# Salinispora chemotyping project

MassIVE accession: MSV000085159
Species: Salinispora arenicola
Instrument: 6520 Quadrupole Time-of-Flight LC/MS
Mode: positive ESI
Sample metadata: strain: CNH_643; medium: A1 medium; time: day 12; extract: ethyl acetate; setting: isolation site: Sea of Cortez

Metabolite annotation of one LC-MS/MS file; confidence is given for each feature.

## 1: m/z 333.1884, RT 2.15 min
ions = [(162.9308,2),(163.0743,53),(165.0872,30),(177.0901,6),(194.2036,2),(195.0975,81,"C6H15N2O5+ (C6H10N4 lost)"),(207.0999,17,"C10H13N3O2+•"),(225.1087,100,"C10H15N3O3+•"),(225.1761,2),(226.1088,4),(239.1244,32,"C9H15N6O2+ (C3H10O3 lost)"),(269.1350,10,"C10H17N6O3+ (C2H8O2 lost)"),(271.1525,19),(298.0639,7),(301.0956,3),(301.1626,39,"C11H21N6O4+ (CH4O lost)"),(301.2020,4)]
ID: C12H25N6O5+; most likely C12H24N6O5 as [M+H]+. No structure assigned.
Structure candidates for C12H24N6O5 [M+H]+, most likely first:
COCN(COC)c1nc(NCO)nc(N(COC)COC)n1 0.47
COCNc1nc(N(CO)COC)nc(N(COC)COC)n1 0.30
not listed 0.23

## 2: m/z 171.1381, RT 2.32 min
ions = [(101.0643,3),(107.0861,47,"C8H11+ (C2H8O2 lost)"),(107.1346,6),(109.1018,15,"C8H13+ (C2H6O2 lost)"),(153.1268,27,"C10H17O+ (H2O lost)"),(171.1367,100,"C10H19O2+ precursor")]
ID: Composition C10H19O2+; not identified further.

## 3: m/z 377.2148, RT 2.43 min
ions = [(163.0712,43),(177.0872,18),(178.0871,8),(207.0983,100),(208.0331,6),(208.0895,3),(239.1265,21),(253.1382,4,"C9H21N2O6+ (C5H8N4 lost)"),(269.1333,52),(269.8453,3),(270.1443,4),(283.1529,31),(284.1206,4),(284.1548,8),(287.1516,4),(297.9197,2),(315.1742,15),(345.1873,27)]
ID: Level 3: C14H28N6O6 | [M+H]+ | COCN(CO)c1nc(N(COC)COC)nc(N(COC)COC)n1 or isomer

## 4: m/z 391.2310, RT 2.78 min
ions = [(177.0885,100,"C7H9N6+"),(178.0917,4),(207.0993,84,"C8H11N6O+ (C7H20O5 lost)"),(208.1037,5),(253.1420,13),(283.1520,16,"C13H21N3O4+•"),(329.1932,2,"C13H25N6O4+ (C2H6O2 lost)")]
ID: Hexa(methoxymethyl)melamine, C15H30N6O6, [M+H]+, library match (level 2). SMILES COCN(COC)c1nc(N(COC)COC)nc(N(COC)COC)n1

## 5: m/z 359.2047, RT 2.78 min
ions = [(177.0344,2),(177.0892,80),(177.1445,2),(178.0910,7),(207.0295,2),(207.0990,100,"C10H13N3O2+•"),(208.1022,19),(253.1429,19,"C12H19N3O3+•"),(283.1517,36,"C11H19N6O3+ (C3H8O2 lost)"),(329.1941,3)]
ID: Composition C14H27N6O5+; not identified further.
Structure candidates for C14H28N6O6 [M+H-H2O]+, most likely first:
COCN(CO)c1nc(N(COC)COC)nc(N(COC)COC)n1 0.30
not listed 0.70
